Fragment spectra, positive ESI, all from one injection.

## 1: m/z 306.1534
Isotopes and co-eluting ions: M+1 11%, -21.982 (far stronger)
{"peak_list": [[123.041,15,"C5H8NaO2+"],[146.096,6,"C10H12N+"],[152.067,61],[162.051,8],[169.096,13,"C8H13N2O2+"],[178.059,100,"C6H9N3NaO2+"],[180.062,21],[209.087,7],[233.124,8],[235.141,20,"C11H20N2NaO2+"],[262.151,14],[279.847,6],[280.162,64],[306.153,24,"precursor"]]}
Which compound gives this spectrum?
Ion C12H21N5NaO3+, likely [M+Na]+ of C12H21N5O3; structure open. Class: Carboxylic acids and derivatives. Estimated probability 0.97. RT 17.0 min. Energy setting: 50.
Structure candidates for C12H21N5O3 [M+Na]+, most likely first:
lysylhistidine, NCCCCC(N)C(=O)NC(Cc1cnc[nH]1)C(=O)O (28%)
Histidinyl-Lysine, NCCCCC(NC(=O)C(N)Cc1c[nH]cn1)C(=O)O (6%)
none of these (66%)

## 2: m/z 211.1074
{"peak_list": [[69.070,11,"C5H9+"],[70.065,97,"C4H8N+"],[72.081,20,"C4H10N+"],[80.021,10],[84.045,10,"C4H6NO+"],[86.097,19,"C5H12N+"],[98.060,100,"C5H8NO+"],[111.055,20,"C5H7N2O+"],[112.076,11,"C6H10NO+"],[126.055,10,"C6H8NO2+"],[211.108,10,"precursor"]]}
Which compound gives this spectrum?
Ion formula C10H15N2O3+; adduct and structure open. Estimated probability 0.99. RT 17.3 min. Energy setting: 50.
Structure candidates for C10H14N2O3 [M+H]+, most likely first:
Cyclic-Pro-hyp, O=C1C2CC(O)CN2C(=O)C2CCCN12 (10%)
none of these (90%)

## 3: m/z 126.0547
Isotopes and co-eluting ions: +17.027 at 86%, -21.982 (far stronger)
{"peak_list": [[70.065,44,"C4H8N+"],[98.060,32,"C5H8NO+"],[126.055,100,"precursor"]]}
Best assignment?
Ion formula C6H8NO2+; adduct and structure open. Estimated probability 1.00. RT 18.7 min. Energy setting: 50.

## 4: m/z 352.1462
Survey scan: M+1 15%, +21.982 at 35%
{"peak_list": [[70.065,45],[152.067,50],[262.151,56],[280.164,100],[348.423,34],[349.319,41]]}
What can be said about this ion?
Unknown. RT 16.9 min. Energy setting: 50.

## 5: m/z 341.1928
{"peak_list": [[84.081,51,"C5H10N+"],[110.071,100,"C5H8N3+"],[129.102,37,"C6H13N2O+"],[156.077,65,"C6H10N3O2+"],[248.073,12]]}
Best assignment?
Ion C14H25N6O4+, likely [M+H]+ of C14H24N6O4; structure open. Class: Polypeptides. Estimated probability 1.00. RT 17.2 min. Energy setting: 50.

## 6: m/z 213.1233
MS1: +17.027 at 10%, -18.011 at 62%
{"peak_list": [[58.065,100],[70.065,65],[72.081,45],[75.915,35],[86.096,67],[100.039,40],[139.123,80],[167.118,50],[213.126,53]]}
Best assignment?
Not annotated. RT 16.6 min. Energy setting: 50.

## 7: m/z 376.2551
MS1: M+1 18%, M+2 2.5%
{"peak_list": [[72.969,2],[74.060,5,"C3H8NO+"],[84.045,4,"C4H6NO+"],[84.081,100,"C5H10N+"],[101.108,2],[129.102,57,"C6H13N2O+"],[130.087,8,"C6H12NO2+"],[147.113,5,"C6H15N2O2+"],[166.187,2],[230.151,3],[376.254,2,"precursor"]]}
What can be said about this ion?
Ion C16H34N5O5+, likely [M+H]+ of C16H33N5O5; structure open. Class: Polypeptides. Estimated probability 0.99. RT 17.5 min. Energy setting: 50.
Structure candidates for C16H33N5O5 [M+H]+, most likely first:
lysylthreonyllysine, CC(O)C(NC(=O)C(N)CCCCN)C(=O)NC(CCCCN)C(=O)O (21%)
threonyllysyllysine, CC(O)C(N)C(=O)NC(CCCCN)C(=O)NC(CCCCN)C(=O)O (6%)
none of these (73%)

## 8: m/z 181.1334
{"peak_list": [[70.065,100,"C4H8N+"],[82.065,18,"C5H8N+"],[84.044,32,"C4H6NO+"],[113.848,16],[123.033,18],[153.138,51,"C9H17N2+"],[181.134,25,"precursor"]]}
Best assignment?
Ion formula C10H17N2O+; adduct and structure open. Estimated probability 1.00. RT 17.3 min. Energy setting: 50.

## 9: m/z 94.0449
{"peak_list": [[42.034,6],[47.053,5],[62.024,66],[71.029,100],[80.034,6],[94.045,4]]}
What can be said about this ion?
Not annotated. RT 16.9 min. Energy setting: 50.

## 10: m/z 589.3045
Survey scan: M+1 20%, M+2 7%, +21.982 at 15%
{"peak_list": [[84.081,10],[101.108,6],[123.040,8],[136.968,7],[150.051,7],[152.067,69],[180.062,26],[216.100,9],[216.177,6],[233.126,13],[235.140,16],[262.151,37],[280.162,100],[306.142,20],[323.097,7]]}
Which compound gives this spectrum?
No confident match or formula. RT 17.0 min. Energy setting: 50.

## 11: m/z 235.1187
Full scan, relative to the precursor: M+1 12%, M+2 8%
{"peak_list": [[55.963,7],[58.904,8],[70.065,34,"C4H8N+"],[82.053,19],[110.071,100,"C5H8N3+"],[162.103,18,"C9H12N3+"],[235.119,77,"precursor"]]}
What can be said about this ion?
Ion formula C11H15N4O2+; adduct and structure open. Class: Carboxylic acids and derivatives. Estimated probability 1.00. RT 18.7 min. Energy setting: 50.

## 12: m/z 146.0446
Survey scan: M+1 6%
{"peak_list": [[42.034,100,"C2H4N+"],[54.034,17,"C3H4N+"],[56.049,10,"C3H6N+"],[57.033,11,"C3H5O+"],[58.995,9],[72.044,61,"C3H6NO+"],[72.081,10],[80.034,4,"CH6NO3+"],[84.081,16],[85.993,5],[100.022,12],[100.039,66,"C4H6NO2+"],[100.112,6],[146.045,7,"precursor"]]}
What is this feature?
Ion formula C5H8NO4+; adduct and structure open. Class: Carboxylic acids and derivatives. Estimated probability 1.00. RT 16.2 min. Energy setting: 50.

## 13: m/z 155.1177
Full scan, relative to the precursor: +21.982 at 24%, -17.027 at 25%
{"peak_list": [[43.072,25],[44.050,44,"C2H6N+"],[69.070,31,"C5H9+"],[84.081,60,"C5H10N+"],[84.118,25],[86.097,100,"C5H12N+"],[150.935,27],[155.118,60,"precursor"]]}
Which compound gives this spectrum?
Ion formula C8H15N2O+; adduct and structure open. Estimated probability 0.99. RT 17.7 min. Energy setting: 50.

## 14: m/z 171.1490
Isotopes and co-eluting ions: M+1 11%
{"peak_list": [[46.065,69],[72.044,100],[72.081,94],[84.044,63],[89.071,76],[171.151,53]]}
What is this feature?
No annotation. RT 18.5 min. Energy setting: 50.

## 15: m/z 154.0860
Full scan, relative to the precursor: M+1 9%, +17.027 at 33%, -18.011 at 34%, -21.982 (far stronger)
{"peak_list": [[46.018,14],[55.055,15,"C4H7+"],[85.051,13],[108.081,60,"C7H10N+"],[120.067,14],[126.091,14,"C7H12NO+"],[154.086,100,"precursor"]]}
Annotation?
Ion formula C8H12NO2+; adduct and structure open. Estimated probability 0.96. RT 16.9 min. Energy setting: 50.

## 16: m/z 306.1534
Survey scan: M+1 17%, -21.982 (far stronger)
{"peak_list": [[81.024,18],[107.887,19],[121.946,22],[178.059,100,"C6H9N3NaO2+"],[306.154,25,"precursor"]]}
Which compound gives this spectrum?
Ion C12H21N5NaO3+, likely [M+Na]+ of C12H21N5O3; structure open. Class: Carboxylic acids and derivatives. This ion alone may not settle the call. Estimated probability 0.93. RT 16.5 min. Energy setting: 50.

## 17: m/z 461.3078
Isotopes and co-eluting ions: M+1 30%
{"peak_list": [[60.044,7,"C2H6NO+"],[70.065,5,"C4H8N+"],[72.081,17,"C4H10N+"],[81.877,4],[84.081,94,"C5H10N+"],[129.102,100,"C6H13N2O+"],[130.087,5,"C6H12NO2+"],[147.113,12,"C6H15N2O2+"],[216.135,17,"C9H18N3O3+"],[246.181,7,"C11H24N3O3+"],[304.346,4],[315.201,6,"C14H27N4O4+"]]}
Identity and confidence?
Ion C20H41N6O6+, likely [M+H]+ of C20H40N6O6; structure open. Class: Polypeptides. Estimated probability 0.99. RT 16.3 min. Energy setting: 50.
Structure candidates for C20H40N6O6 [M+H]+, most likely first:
CC(C)C(NC(=O)C(CCCCN)NC(=O)C(N)CO)C(=O)NC(CCCCN)C(=O)O (in silico) (19%)
none of these (81%)

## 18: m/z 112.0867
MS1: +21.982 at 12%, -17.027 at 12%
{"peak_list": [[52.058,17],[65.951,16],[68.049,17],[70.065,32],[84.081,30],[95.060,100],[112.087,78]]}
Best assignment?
No annotation. RT 18.0 min. Energy setting: 50.

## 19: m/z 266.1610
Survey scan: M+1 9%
{"peak_list": [[70.066,1],[81.045,1],[82.052,2],[83.060,8,"C4H7N2+"],[84.081,20,"C5H10N+"],[93.045,7,"C5H5N2+"],[110.071,100,"C5H8N3+"],[129.102,18,"C6H13N2O+"],[176.118,2],[221.140,1],[231.124,2],[248.152,3],[249.133,8],[266.161,6,"precursor"]]}
Best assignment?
Ion formula C12H20N5O2+; adduct and structure open. Class: Carboxylic acids and derivatives. Estimated probability 0.95. RT 16.6 min. Energy setting: 50.

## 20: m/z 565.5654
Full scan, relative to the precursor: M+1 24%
{"peak_list": [[123.140,13],[281.294,21,"C18H37N2+"],[282.279,72,"C18H36NO+"],[298.921,11],[310.310,100,"C20H40NO+"]]}
What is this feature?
Ion C36H73N2O2+, likely [M+H]+ of C36H72N2O2; structure open. Estimated probability 0.99. RT 18.9 min. Energy setting: 50.
Structure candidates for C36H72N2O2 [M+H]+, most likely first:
N-[2-(hexadecanoylamino)ethyl]octadecanamide, CCCCCCCCCCCCCCCCCC(=O)NCCNC(=O)CCCCCCCCCCCCCCC (53%)
none of these (47%)

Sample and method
Instrument: Thermo Orbitrap Exploris 240
This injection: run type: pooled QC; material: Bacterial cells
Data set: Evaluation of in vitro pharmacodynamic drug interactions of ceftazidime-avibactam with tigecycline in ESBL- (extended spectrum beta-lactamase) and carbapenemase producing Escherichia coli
